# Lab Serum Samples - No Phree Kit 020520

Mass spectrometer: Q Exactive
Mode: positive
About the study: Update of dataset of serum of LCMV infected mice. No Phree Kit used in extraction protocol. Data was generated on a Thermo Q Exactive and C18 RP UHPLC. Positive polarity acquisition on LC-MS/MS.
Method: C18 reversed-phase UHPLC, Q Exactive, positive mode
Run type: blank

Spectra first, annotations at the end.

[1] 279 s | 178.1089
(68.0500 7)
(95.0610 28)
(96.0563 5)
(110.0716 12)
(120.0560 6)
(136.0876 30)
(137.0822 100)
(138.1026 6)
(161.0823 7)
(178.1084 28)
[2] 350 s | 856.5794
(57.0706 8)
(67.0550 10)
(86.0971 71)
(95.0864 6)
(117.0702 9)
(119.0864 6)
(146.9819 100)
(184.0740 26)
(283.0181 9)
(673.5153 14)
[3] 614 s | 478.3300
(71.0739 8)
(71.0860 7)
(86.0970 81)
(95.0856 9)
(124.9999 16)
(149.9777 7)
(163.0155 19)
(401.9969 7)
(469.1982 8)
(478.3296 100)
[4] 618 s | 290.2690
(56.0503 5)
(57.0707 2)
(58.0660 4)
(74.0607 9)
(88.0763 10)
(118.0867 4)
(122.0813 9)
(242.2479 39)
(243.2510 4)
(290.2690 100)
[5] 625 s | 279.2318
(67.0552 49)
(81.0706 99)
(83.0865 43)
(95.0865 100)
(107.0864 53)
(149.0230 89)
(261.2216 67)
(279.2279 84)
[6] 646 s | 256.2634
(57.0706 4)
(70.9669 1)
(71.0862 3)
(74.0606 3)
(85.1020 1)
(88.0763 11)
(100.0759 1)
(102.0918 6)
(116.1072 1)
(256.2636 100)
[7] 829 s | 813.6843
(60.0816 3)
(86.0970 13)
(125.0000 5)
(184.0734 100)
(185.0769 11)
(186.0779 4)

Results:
1 (178.1089): The ion is C8H12N5+.
Peak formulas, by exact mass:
68.0500: C4H6N+
95.0610: C5H7N2+ (loss of C3H5N3)
96.0563: C4H6N3+ (loss of C4H6N2)
110.0716: C5H8N3+ (loss of C3H4N2)
120.0560: C6H6N3+ (loss of C2H6N2)
136.0876: C7H10N3+ (loss of CH2N2)
137.0822: C6H9N4+ (loss of C2H3N)
138.1026: C7H12N3+ (loss of CN2)
161.0823: C8H9N4+ (loss of NH3)
178.1084: C8H12N5+ (precursor)
2 (856.5794): Lipid PC 40:6 (C48H84NO8P, [M+Na]+); chains and positions are not fixed.
Peak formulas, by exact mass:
57.0706: C4H9+
67.0550: C5H7+
86.0971: C5H12N+
95.0864: C7H11+
117.0702: C9H9+
119.0864: C9H11+
146.9819: C2H5NaO4P+
283.0181: C15H8O4P+
3 (478.3300): The ion is C24H49NO6P+. Class: Glycerophospholipids.
Peak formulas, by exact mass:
71.0860: C5H11+
86.0970: C5H12N+
95.0856: C7H11+
124.9999: C2H6O4P+
163.0155: C5H8O4P+
478.3296: C24H49NO6P+ (precursor)
4 (290.2690): The ion is C16H36NO3+. Class: Organonitrogen compounds.
Peak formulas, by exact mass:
56.0503: C3H6N+
57.0707: C4H9+
58.0660: C3H8N+
74.0607: C3H8NO+
88.0763: C4H10NO+
118.0867: C5H12NO2+
122.0813: C4H12NO3+
242.2479: C15H32NO+ (loss of CH4O2)
290.2690: C16H36NO3+ (precursor)
5 (279.2318): Likely formula C18H30O2 ([M+H]+, ion C18H31O2+).
Peak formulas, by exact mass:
67.0552: C5H7+
81.0706: C6H9+
83.0865: C6H11+
95.0865: C7H11+
107.0864: C8H11+
261.2216: C18H29O+ (loss of H2O)
6 (256.2634): Neutral formula C16H33NO ([M+H]+); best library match Palmitamide, SMILES C(CCCCC)CCCCCCCCCC(N)=O. Chain isomers are possible. Compound class: Fatty Acyls.
Peak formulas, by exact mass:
57.0706: C4H9+
71.0862: C5H11+
74.0606: C3H8NO+
85.1020: C6H13+
88.0763: C4H10NO+
100.0759: C5H10NO+
102.0918: C5H12NO+
116.1072: C6H14NO+
256.2636: C16H34NO+ (precursor)
7 (813.6843): SM 42:2;O2, C47H93N2O6P, [M+H]+; sphingomyelin by its class-specific fragments. Sum composition; the individual chains are not resolved.
Peak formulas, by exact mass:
86.0970: C5H12N+
125.0000: C2H6O4P+
184.0734: C5H15NO4P+
